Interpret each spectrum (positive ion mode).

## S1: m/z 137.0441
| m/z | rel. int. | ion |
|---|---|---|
| 43.0172 | 5 | C2H3O+ loss of C3H2N4 |
| 58.9944 | 5 |  |
| 70.0279 | 25 | C3H4NO+ loss of C2HN3 |
| 74.0225 | 100 |  |
| 75.0251 | 6 |  |
| 80.9714 | 4 |  |
| 86.0953 | 6 |  |
| 88.0201 | 15 |  |
| 88.0380 | 28 |  |
| 89.0405 | 4 |  |
| 89.0959 | 20 |  |
| 90.0176 | 5 |  |
| 92.0228 | 6 | C4H2N3+ loss of CH3NO |
| 94.0377 | 8 |  |
| 98.9836 | 13 |  |
| 110.0335 | 10 | C4H4N3O+ loss of HCN |
| 119.0339 | 11 | C5H3N4+ loss of H2O |
| 137.0447 | 58 | C5H5N4O+ precursor |
C5H5N4O+; most likely C5H4N4O as [M+H]+. No structure assigned. Retention time: 0.8 min.
Ranked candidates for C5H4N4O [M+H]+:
- Hypoxanthine, Oc1ncnc2nc[nH]c12 (26%)
- Allopurinol, Oc1ncnc2n[nH]cc12 (23%)
- 8H-purin-2-ol, Oc1ncc2c(n1)=NCN=2 (13%)
- 1H-imidazo[4,5-d][1,2,6]oxadiazepine, C1=NOC=Nc2nc[nH]c21 (3%)
- something else (35%)

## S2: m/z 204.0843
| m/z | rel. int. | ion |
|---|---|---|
| 43.0171 | 5 | C2H3O+ |
| 58.0648 | 5 | C3H8N+ |
| 60.0799 | 9 | C3H10N+ |
| 84.0799 | 6 | C5H10N+ |
| 85.0271 | 100 | C4H5O2+ |
| 96.9558 | 6 |  |
| 101.0162 | 16 |  |
| 138.0541 | 5 | C7H8NO2+ loss of CH6O3 |
| 145.0472 | 15 | C6H9O4+ loss of C2H5NO |
Composition C8H14NO5+; not identified further. Retention time: 1.2 min.

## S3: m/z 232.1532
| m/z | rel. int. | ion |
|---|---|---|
| 55.9336 | 6 |  |
| 56.9412 | 7 |  |
| 60.0791 | 11 | C3H10N+ |
| 71.0492 | 4 | C4H7O+ |
| 72.9365 | 6 |  |
| 84.0799 | 4 |  |
| 85.0272 | 100 | C4H5O2+ |
| 117.9331 | 7 |  |
| 124.9681 | 4 |  |
| 135.9438 | 5 |  |
| 144.1015 | 8 |  |
| 163.9365 | 4 |  |
| 173.0787 | 23 | C8H13O4+ loss of C3H9N |
| 232.1523 | 35 | C11H22NO4+ precursor |
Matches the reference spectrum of CAR 4:0: C11H22NO4, ion [M]+. Class: acylcarnitine. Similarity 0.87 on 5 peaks. Retention time: 2.1 min.

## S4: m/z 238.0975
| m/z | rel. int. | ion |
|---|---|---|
| 67.0532 | 3 |  |
| 89.0373 | 7 | C7H5+ |
| 90.0446 | 2 |  |
| 98.9984 | 3 |  |
| 115.0527 | 8 | C9H7+ |
| 116.0603 | 7 |  |
| 125.0138 | 100 | C7H6Cl+ chlorobenzyl |
| 126.0171 | 7 |  |
| 127.0108 | 28 |  |
| 128.0604 | 9 |  |
| 129.0679 | 7 | C10H9+ |
| 151.0292 | 2 |  |
| 152.0244 | 5 | C8H7ClN+ loss of C5H10O |
| 153.0678 | 3 |  |
| 163.0289 | 7 | C10H8Cl+ loss of C3H9NO |
| 165.0084 | 4 | C9H6ClO+ loss of C4H11N |
| 165.0262 | 2 |  |
| 179.0604 | 44 | C11H12Cl+ loss of C2H5NO |
| 180.0636 | 5 |  |
| 181.0573 | 13 |  |
| 189.0444 | 5 | C12H10Cl+ loss of CH7NO |
| 207.0551 | 41 | C12H12ClO+ loss of CH5N |
| 208.0586 | 5 |  |
| 209.0521 | 13 |  |
| 220.0868 | 31 | C13H15ClN+ loss of H2O |
| 221.0895 | 4 |  |
| 222.0836 | 9 |  |
| 238.0973 | 34 | C13H17ClNO+ precursor |
[M+H]+ of C13H16ClNO: Ketamine, CNC1(c2ccccc2Cl)CCCCC1=O. Likely class: Benzene and substituted derivatives. Retention time: 4.1 min.
Ranked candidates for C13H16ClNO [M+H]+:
- Ketamine, CNC1(c2ccccc2Cl)CCCCC1=O (91%)
- something else (9%)

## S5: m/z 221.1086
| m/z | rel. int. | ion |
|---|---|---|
| 62.0047 | 1 | CH4NS+ |
| 71.9891 | 4 | C2H2NS+ |
| 73.0096 | 1 | C3H5S+ |
| 77.0378 | 1 |  |
| 79.0530 | 3 | C6H7+ |
| 90.0361 | 11 | C3H8NS+ |
| 103.0529 | 2 | C8H7+ |
| 105.0687 | 6 | C8H9+ (*c1c(C)cccc1C) |
| 106.0644 | 2 | C7H8N+ |
| 120.0793 | 3 | C8H10N+ (*Nc1c(C)cccc1C) |
| 121.0861 | 1 |  |
| 125.0132 | 1 |  |
| 130.0637 | 1 | C9H8N+ loss of C3H9NS |
| 131.0702 | 1 |  |
| 132.0664 | 1 |  |
| 147.0899 | 2 | C9H11N2+ loss of C3H6S |
| 164.0510 | 3 | C9H10NS+ loss of C3H7N |
| 165.0529 | 1 |  |
| 221.1085 | 100 | C12H17N2S+ precursor |
[M+H]+ of Xylazine (C12H16N2S); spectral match. Cc1cccc(C)c1NC1=NCCCS1. (Benzenoids > Benzene and substituted derivatives). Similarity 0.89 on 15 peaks. Retention time: 4.3 min.

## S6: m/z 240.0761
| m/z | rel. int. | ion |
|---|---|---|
| 67.0532 | 5 | C5H7+ |
| 77.0354 | 3 |  |
| 89.0375 | 6 |  |
| 97.9677 | 3 |  |
| 98.9988 | 4 |  |
| 115.0528 | 9 | C9H7+ |
| 116.0595 | 5 |  |
| 125.0139 | 100 | C7H6Cl+ |
| 126.0172 | 5 |  |
| 127.0107 | 19 |  |
| 128.0600 | 11 | C10H8+• |
| 129.0675 | 8 | C10H9+ |
| 130.0642 | 5 |  |
| 138.0095 | 4 | C7H5ClN+ |
| 141.9556 | 7 |  |
| 158.0963 | 4 |  |
| 163.0291 | 8 | C10H8Cl+ loss of C2H7NO2 |
| 179.0603 | 28 | C11H12Cl+ loss of CH3NO2 |
| 181.0568 | 4 |  |
| 186.0879 | 4 |  |
| 187.0968 | 8 |  |
| 189.0454 | 4 |  |
| 194.0713 | 19 |  |
| 196.0698 | 4 |  |
| 207.0541 | 19 |  |
| 209.0523 | 6 |  |
| 222.0656 | 13 | C12H13ClNO+ loss of H2O |
| 224.0618 | 5 |  |
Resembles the [M+H]+ spectrum of Norketamine (NC1(c2ccccc2Cl)CCCCC1=O, m/z 224.0837); the precursor differs by +O. So [M+H]+ of C12H14ClNO2. The scaffold is a hypothesis. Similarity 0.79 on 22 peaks. Retention time: 5.2 min.

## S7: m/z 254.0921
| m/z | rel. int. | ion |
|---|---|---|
| 67.0529 | 3 |  |
| 89.0368 | 4 |  |
| 90.0438 | 2 |  |
| 98.9981 | 4 | C5H4Cl+ |
| 115.0532 | 5 | C9H7+ |
| 116.0604 | 5 |  |
| 125.0138 | 100 | C7H6Cl+ |
| 126.0169 | 5 |  |
| 127.0108 | 25 |  |
| 128.0607 | 9 |  |
| 129.0680 | 6 | C10H9+ |
| 153.0673 | 3 |  |
| 163.0295 | 4 | C10H8Cl+ loss of C3H9NO2 |
| 165.0088 | 5 | C9H6ClO+ loss of C4H11NO |
| 165.0263 | 2 |  |
| 177.0460 | 2 |  |
| 179.0599 | 27 | C11H12Cl+ loss of C2H5NO2 |
| 180.0647 | 3 |  |
| 181.0561 | 9 |  |
| 189.0441 | 3 |  |
| 200.1056 | 6 | C13H14NO+ loss of H3ClO |
| 201.1136 | 2 |  |
| 207.0549 | 40 | C12H12ClO+ loss of CH5NO |
| 208.0576 | 7 |  |
| 209.0516 | 13 |  |
| 236.0811 | 7 | C13H15ClNO+ loss of H2O |
| 238.0782 | 2 |  |
| 254.0910 | 5 | C13H17ClNO2+ precursor |
Composition C13H17ClNO2+; not identified further. Likely class: Benzene and substituted derivatives. Retention time: 5.3 min.

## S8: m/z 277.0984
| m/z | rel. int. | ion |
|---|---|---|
| 74.0049 | 13 | C2H4NS+ |
| 75.0252 | 19 | C3H7S+ |
| 79.0539 | 3 |  |
| 102.0360 | 100 | C4H8NS+ |
| 103.0395 | 7 |  |
| 103.0523 | 3 |  |
| 104.0328 | 5 |  |
| 105.0685 | 12 | C8H9+ |
| 106.0715 | 2 |  |
| 120.0789 | 6 | C8H10N+ |
| 133.0512 | 5 |  |
| 148.0746 | 30 | C9H10NO+ |
| 149.0773 | 2 |  |
| 231.0908 | 3 |  |
| 249.1030 | 38 | C13H17N2OS+ loss of CO |
| 250.1073 | 8 |  |
| 251.0992 | 2 |  |
| 277.0979 | 31 | C14H17N2O2S+ precursor |
Composition C14H17N2O2S+; not identified further. Likely class: Azolidines. Retention time: 5.8 min.

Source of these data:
Sample origin: Mus musculus
Instrument: impact II
Method: reversed-phase C18, positive mode, Impact II QTOF
Title: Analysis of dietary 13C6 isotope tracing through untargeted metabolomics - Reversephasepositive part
